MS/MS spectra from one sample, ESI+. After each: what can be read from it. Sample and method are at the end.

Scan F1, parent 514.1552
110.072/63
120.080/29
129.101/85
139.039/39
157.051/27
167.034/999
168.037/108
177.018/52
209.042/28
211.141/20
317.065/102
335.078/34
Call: Likely formula C22H24O13 ([M+NH4]+, ion C22H28NO13+). RT 4.5 min.
Peaks:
167.034 C8H7O4+
177.018 C9H5O4+
317.065 C16H13O7+ loss of C6H15NO6

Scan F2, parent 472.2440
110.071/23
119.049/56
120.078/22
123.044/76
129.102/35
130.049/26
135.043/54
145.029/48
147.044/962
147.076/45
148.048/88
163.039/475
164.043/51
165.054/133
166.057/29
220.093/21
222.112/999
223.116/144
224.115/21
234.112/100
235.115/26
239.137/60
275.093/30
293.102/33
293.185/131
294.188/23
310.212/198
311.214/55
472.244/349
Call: Composition C25H34N3O6+; not identified further. RT 4.6 min.
Peaks:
119.049 C8H7O+
123.044 C7H7O2+
135.043 C8H7O2+
145.029 C9H5O2+
147.044 C9H7O2+
147.076 C5H11N2O3+
163.039 C9H7O3+
165.054 C9H9O3+
222.112 C12H16NO3+
234.112 C13H16NO3+
239.137 C12H19N2O3+
293.185 C16H25N2O3+ loss of C9H9NO3
310.212 C16H28N3O3+ loss of C9H6O3
472.244 precursor

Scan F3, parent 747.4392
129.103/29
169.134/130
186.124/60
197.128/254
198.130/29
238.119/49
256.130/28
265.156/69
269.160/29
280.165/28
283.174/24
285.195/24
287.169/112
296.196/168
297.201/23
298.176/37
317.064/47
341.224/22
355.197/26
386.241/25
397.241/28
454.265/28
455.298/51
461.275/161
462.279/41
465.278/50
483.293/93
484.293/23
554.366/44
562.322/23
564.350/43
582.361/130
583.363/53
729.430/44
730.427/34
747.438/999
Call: Likely formula C36H58N8O9 ([M+H]+, ion C36H59N8O9+). Class: Carboxylic acids and derivatives. RT 4.8 min.
Peaks:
169.134 C9H17N2O+
186.124 C8H16N3O2+
197.128 C10H17N2O2+
238.119 C11H16N3O3+
265.156 C14H21N2O3+
280.165 C14H22N3O3+
285.195 C18H25N2O+
296.196 C15H26N3O3+
454.265 C21H36N5O6+
729.430 C36H57N8O8+ loss of H2O
747.438 precursor

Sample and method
Source: Solanum tuberosum
MS platform: maXis Impact
Study design: Metabolites of potato tubers were profiled by C18 LC-MS/MS in positive mode. Six potato types with white, red or purple flesh were compared after six processing methods (raw, baked, fried, chipped, microwaved, steamed), with three replicates each.
Flesh color: Purple
Strain: Purple Majesty
Material: potato tuber
Treatment: Baked
Method: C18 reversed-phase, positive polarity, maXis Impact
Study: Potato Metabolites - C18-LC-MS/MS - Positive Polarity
Keywords: Potato metabolites
MassIVE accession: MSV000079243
